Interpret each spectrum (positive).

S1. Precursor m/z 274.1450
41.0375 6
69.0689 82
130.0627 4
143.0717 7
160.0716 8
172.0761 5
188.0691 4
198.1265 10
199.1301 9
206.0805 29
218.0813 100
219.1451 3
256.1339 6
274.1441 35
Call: C16H20NO3+; most likely C16H19NO3 as [M+H]+. No structure assigned. Likely class: Indoles and derivatives. Elutes at 5.7 min.
Chance of each structure for C16H19NO3 [M+H]+: 0.11 CC(C)=CCc1ccc2c(CC(O)C(=O)O)c[nH]c2c1 (in silico) | 0.89 none of these

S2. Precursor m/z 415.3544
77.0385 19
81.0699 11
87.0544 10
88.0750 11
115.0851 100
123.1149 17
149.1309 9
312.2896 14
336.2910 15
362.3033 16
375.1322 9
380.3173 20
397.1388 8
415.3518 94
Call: Ion formula probably C23H47N2O4+. Elutes at 5.8 min.

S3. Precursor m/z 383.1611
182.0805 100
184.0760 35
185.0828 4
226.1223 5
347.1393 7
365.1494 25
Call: Peaks explained: 365.1494 C21H21N2O4+, 184.0760 C12H10NO+, 182.0805 C9H12NO3+. Formula C21H22N2O5 ([M+H]+), rings plus double bonds: 12. No structure assigned. Elutes at 5.8 min.

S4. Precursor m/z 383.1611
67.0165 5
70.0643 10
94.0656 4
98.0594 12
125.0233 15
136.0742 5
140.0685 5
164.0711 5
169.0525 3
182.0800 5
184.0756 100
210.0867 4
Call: Unassigned. Elutes at 5.9 min.

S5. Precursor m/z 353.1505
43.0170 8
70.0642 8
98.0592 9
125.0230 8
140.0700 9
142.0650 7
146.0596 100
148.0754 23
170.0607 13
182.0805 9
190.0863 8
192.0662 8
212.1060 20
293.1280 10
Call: C20H21N2O4+; most likely C20H20N2O4 as [M+H]+. No structure assigned. Elutes at 5.9 min.

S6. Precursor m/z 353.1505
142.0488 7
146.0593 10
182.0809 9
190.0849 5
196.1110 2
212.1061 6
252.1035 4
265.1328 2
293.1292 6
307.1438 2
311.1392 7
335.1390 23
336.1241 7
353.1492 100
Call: Fragment formulas: 335.1390 C20H19N2O3+, 146.0593 C9H8NO+. C20H21N2O4+; most likely C20H20N2O4 as [M+H]+. No structure assigned. Elutes at 6.0 min.
Chance of each structure for C20H20N2O4 [M+H]+: 0.12 CC(=O)C1=C(O)C2C3C4C(=O)Nc5cccc(c54)CC3C(C)(C)N2C1=O (in silico) | 0.88 none of these

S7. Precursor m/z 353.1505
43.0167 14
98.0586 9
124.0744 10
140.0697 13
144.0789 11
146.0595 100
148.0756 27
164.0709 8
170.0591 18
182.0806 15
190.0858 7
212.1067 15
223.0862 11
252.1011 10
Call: C20H21N2O4+; most likely C20H20N2O4 as [M+H]+. No structure assigned. Elutes at 6.0 min.

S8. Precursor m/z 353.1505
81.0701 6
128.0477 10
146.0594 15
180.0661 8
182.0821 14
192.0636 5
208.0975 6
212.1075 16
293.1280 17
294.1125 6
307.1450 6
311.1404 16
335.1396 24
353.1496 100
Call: Peaks explained: 335.1396 C20H19N2O3+, 311.1404 C18H19N2O3+, 293.1280 C18H17N2O2+, 212.1075 C14H14NO+. C20H21N2O4+; most likely C20H20N2O4 as [M+H]+. No structure assigned. Elutes at 6.0 min.
Chance of each structure for C20H20N2O4 [M+H]+: 0.20 CC(=O)C1=C(O)C2C3C4C(=O)Nc5cccc(c54)CC3C(C)(C)N2C1=O (in silico) | 0.80 none of these

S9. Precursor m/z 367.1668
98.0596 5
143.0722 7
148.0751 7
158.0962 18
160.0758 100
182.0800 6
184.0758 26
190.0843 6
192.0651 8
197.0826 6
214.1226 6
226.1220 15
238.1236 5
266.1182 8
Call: C21H23N2O4+; most likely C21H22N2O4 as [M+H]+. No structure assigned. Elutes at 6.2 min.
Chance of each structure for C21H22N2O4 [M+H]+: 0.42 Speradine a, CC(=O)C1=C(O)C2C3C4C(=O)N(C)c5cccc(c54)CC3C(C)(C)N2C1=O | 0.58 none of these

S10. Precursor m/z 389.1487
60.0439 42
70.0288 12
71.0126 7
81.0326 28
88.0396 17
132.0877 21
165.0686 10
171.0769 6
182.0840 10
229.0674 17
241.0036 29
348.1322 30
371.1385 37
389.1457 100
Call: C21H22N2NaO4+; most likely C21H22N2O4 as [M+Na]+. No structure assigned. Likely class: Isoindoles and derivatives. Another ion of the same compound would help confirm this. Elutes at 6.2 min.

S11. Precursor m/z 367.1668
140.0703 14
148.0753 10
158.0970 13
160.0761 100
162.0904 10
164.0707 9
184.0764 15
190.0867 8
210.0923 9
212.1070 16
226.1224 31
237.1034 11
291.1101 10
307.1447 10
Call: Peaks explained: 226.1224 C15H16NO+, 212.1070 C14H14NO+, 160.0761 C10H10NO+. C21H23N2O4+; most likely C21H22N2O4 as [M+H]+. No structure assigned. Elutes at 6.3 min.
Chance of each structure for C21H22N2O4 [M+H]+: 0.42 Speradine a, CC(=O)C1=C(O)C2C3C4C(=O)N(C)c5cccc(c54)CC3C(C)(C)N2C1=O | 0.58 none of these

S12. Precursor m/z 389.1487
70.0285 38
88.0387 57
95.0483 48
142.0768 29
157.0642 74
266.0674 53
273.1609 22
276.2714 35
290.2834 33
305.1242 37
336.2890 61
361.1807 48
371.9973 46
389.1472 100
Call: C21H22N2NaO4+; most likely C21H22N2O4 as [M+Na]+. No structure assigned. Likely class: Isoindoles and derivatives. Another ion of the same compound would help confirm this. Elutes at 6.3 min.

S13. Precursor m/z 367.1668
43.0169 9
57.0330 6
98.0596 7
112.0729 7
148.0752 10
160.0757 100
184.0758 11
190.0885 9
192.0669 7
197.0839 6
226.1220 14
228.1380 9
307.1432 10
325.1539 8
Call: Peaks explained: 226.1220 C15H16NO+, 184.0758 C12H10NO+, 160.0757 C10H10NO+, 148.0752 C9H10NO+. C21H23N2O4+; most likely C21H22N2O4 as [M+H]+. No structure assigned. Elutes at 6.3 min.
Chance of each structure for C21H22N2O4 [M+H]+: 0.42 Speradine a, CC(=O)C1=C(O)C2C3C4C(=O)N(C)c5cccc(c54)CC3C(C)(C)N2C1=O | 0.58 none of these

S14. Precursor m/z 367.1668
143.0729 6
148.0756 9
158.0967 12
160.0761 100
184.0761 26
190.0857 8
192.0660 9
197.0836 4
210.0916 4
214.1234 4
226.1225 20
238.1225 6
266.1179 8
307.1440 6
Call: C21H23N2O4+; most likely C21H22N2O4 as [M+H]+. No structure assigned. Elutes at 6.4 min.
Chance of each structure for C21H22N2O4 [M+H]+: 0.42 Speradine a, CC(=O)C1=C(O)C2C3C4C(=O)N(C)c5cccc(c54)CC3C(C)(C)N2C1=O | 0.58 none of these

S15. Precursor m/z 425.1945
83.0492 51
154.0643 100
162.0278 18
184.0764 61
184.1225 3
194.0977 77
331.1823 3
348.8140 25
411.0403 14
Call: No annotation. Elutes at 6.4 min.

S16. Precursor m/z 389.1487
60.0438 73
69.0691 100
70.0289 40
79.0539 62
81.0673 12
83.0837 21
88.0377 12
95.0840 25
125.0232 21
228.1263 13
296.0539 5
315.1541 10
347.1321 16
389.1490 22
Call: C21H22N2NaO4+; most likely C21H22N2O4 as [M+Na]+. No structure assigned. Likely class: Isoindoles and derivatives. Another ion of the same compound would help confirm this. Elutes at 6.4 min.

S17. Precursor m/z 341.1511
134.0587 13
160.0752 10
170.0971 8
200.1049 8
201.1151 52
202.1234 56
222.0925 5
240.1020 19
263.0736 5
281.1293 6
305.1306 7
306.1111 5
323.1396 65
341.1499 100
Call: C19H21N2O4+; most likely C19H20N2O4 as [M+H]+. No structure assigned. Elutes at 6.4 min.
Chance of each structure for C19H20N2O4 [M+H]+: 0.22 CC(=O)C1=C(O)C2C3C(=O)c4c(N)cccc4CC3C(C)(C)N2C1=O (in silico) | 0.78 none of these

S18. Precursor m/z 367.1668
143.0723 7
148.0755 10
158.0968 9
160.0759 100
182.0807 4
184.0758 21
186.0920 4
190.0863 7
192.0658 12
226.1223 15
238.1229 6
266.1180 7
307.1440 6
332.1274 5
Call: C21H23N2O4+; most likely C21H22N2O4 as [M+H]+. No structure assigned. Elutes at 6.4 min.
Chance of each structure for C21H22N2O4 [M+H]+: 0.42 Speradine a, CC(=O)C1=C(O)C2C3C4C(=O)N(C)c5cccc(c54)CC3C(C)(C)N2C1=O | 0.58 none of these

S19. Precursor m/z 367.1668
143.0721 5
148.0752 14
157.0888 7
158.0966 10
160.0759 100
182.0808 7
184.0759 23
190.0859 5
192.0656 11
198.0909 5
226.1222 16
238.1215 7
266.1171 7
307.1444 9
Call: Fragments: 226.1222 C15H16NO+, 184.0759 C12H10NO+, 160.0759 C10H10NO+, 148.0752 C9H10NO+. C21H23N2O4+; most likely C21H22N2O4 as [M+H]+. No structure assigned. Elutes at 6.4 min.
Chance of each structure for C21H22N2O4 [M+H]+: 0.42 Speradine a, CC(=O)C1=C(O)C2C3C4C(=O)N(C)c5cccc(c54)CC3C(C)(C)N2C1=O | 0.58 none of these

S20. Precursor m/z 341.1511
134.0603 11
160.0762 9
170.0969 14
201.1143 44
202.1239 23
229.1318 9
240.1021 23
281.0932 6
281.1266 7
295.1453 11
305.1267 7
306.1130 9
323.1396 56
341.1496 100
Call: C19H21N2O4+; most likely C19H20N2O4 as [M+H]+. No structure assigned. Elutes at 6.4 min.
Chance of each structure for C19H20N2O4 [M+H]+: 0.22 CC(=O)C1=C(O)C2C3C(=O)c4c(N)cccc4CC3C(C)(C)N2C1=O (in silico) | 0.78 none of these

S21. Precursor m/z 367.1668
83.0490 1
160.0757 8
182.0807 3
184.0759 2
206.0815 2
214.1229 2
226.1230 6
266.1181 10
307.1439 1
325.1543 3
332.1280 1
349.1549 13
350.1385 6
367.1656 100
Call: C21H23N2O4+; most likely C21H22N2O4 as [M+H]+. No structure assigned. Elutes at 6.5 min.
Chance of each structure for C21H22N2O4 [M+H]+: 0.40 Speradine a, CC(=O)C1=C(O)C2C3C4C(=O)N(C)c5cccc(c54)CC3C(C)(C)N2C1=O | 0.60 none of these

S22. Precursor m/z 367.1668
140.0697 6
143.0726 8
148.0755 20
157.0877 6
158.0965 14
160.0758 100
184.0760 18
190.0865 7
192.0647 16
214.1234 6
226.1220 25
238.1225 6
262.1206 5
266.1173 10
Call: C21H23N2O4+; most likely C21H22N2O4 as [M+H]+. No structure assigned. Elutes at 6.5 min.
Chance of each structure for C21H22N2O4 [M+H]+: 0.42 Speradine a, CC(=O)C1=C(O)C2C3C4C(=O)N(C)c5cccc(c54)CC3C(C)(C)N2C1=O | 0.58 none of these

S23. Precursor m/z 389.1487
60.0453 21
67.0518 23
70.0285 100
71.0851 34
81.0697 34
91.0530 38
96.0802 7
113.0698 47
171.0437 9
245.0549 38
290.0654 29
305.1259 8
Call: C21H22N2NaO4+; most likely C21H22N2O4 as [M+Na]+. No structure assigned. Likely class: Isoindoles and derivatives. Another ion of the same compound would help confirm this. Elutes at 6.5 min.

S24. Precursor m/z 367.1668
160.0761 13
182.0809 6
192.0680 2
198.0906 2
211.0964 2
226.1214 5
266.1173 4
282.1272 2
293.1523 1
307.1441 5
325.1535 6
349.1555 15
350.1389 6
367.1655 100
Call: C21H23N2O4+; most likely C21H22N2O4 as [M+H]+. No structure assigned. Likely class: Isoindoles and derivatives. Elutes at 6.5 min.
Chance of each structure for C21H22N2O4 [M+H]+: 0.39 Speradine a, CC(=O)C1=C(O)C2C3C4C(=O)N(C)c5cccc(c54)CC3C(C)(C)N2C1=O | 0.61 none of these

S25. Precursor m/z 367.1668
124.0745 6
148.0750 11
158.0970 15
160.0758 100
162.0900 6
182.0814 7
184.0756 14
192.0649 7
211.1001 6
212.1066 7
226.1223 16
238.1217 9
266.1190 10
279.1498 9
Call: Peaks explained: 226.1223 C15H16NO+, 160.0758 C10H10NO+, 158.0970 C11H12N+. C21H23N2O4+; most likely C21H22N2O4 as [M+H]+. No structure assigned. Elutes at 6.5 min.
Chance of each structure for C21H22N2O4 [M+H]+: 0.42 Speradine a, CC(=O)C1=C(O)C2C3C4C(=O)N(C)c5cccc(c54)CC3C(C)(C)N2C1=O | 0.58 none of these

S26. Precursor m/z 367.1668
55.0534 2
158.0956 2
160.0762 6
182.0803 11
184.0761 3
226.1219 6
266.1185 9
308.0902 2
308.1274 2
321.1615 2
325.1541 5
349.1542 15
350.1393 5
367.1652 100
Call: Fragment formulas: 349.1542 C21H21N2O3+, 266.1185 C17H16NO2+, 182.0803 C9H12NO3+. C21H23N2O4+; most likely C21H22N2O4 as [M+H]+. No structure assigned. Likely class: Isoindoles and derivatives. Elutes at 6.5 min.
Chance of each structure for C21H22N2O4 [M+H]+: 0.39 Speradine a, CC(=O)C1=C(O)C2C3C4C(=O)N(C)c5cccc(c54)CC3C(C)(C)N2C1=O | 0.61 none of these

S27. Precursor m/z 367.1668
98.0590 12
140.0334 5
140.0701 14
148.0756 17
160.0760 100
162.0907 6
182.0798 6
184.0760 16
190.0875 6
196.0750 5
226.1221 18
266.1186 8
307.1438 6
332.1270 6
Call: Peaks explained: 226.1221 C15H16NO+, 184.0760 C12H10NO+, 160.0760 C10H10NO+, 148.0756 C9H10NO+, 140.0701 C7H10NO2+, 98.0590 C5H8NO+. C21H23N2O4+; most likely C21H22N2O4 as [M+H]+. No structure assigned. Elutes at 6.5 min.
Chance of each structure for C21H22N2O4 [M+H]+: 0.42 Speradine a, CC(=O)C1=C(O)C2C3C4C(=O)N(C)c5cccc(c54)CC3C(C)(C)N2C1=O | 0.58 none of these

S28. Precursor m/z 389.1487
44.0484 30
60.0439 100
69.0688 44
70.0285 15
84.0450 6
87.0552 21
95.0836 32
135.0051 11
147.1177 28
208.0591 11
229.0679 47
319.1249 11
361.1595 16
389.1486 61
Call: C21H22N2NaO4+; most likely C21H22N2O4 as [M+Na]+. No structure assigned. Another ion of the same compound would help confirm this. Elutes at 6.5 min.

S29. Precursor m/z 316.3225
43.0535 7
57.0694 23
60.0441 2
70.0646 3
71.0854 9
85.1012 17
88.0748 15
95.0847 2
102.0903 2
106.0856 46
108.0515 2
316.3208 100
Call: Peaks explained: 95.0847 C7H11+, 85.1012 C6H13+, 71.0854 C5H11+, 57.0694 C4H9+, 43.0535 C3H7+. Ion formula C19H42NO2+; adduct and structure open. Elutes at 6.6 min.

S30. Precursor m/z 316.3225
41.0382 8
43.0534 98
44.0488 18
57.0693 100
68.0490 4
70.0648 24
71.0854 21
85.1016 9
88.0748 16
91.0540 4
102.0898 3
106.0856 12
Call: Main product ions: 57.0693 C4H9+, 43.0534 C3H7+. C19H42NO2+; most likely C19H41NO2 as [M+H]+. No structure assigned. Likely class: Organonitrogen compounds. Elutes at 6.6 min.
Chance of each structure for C19H41NO2 [M+H]+: 0.44 2-[2-hydroxyethyl(pentadecyl)amino]ethanol, CCCCCCCCCCCCCCCN(CCO)CCO | 0.04 2-[2-hydroxyethyl(13-methyltetradecyl)amino]ethanol, CC(C)CCCCCCCCCCCCN(CCO)CCO | 0.52 none of these

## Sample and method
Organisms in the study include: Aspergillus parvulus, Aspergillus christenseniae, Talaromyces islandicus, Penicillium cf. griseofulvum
Mass spectrometer: 6545 Q-TOF LC/MS
Study: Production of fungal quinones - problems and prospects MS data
Tags: Penicillium, quinones, toluquinone, terreic acid, anthraquinones
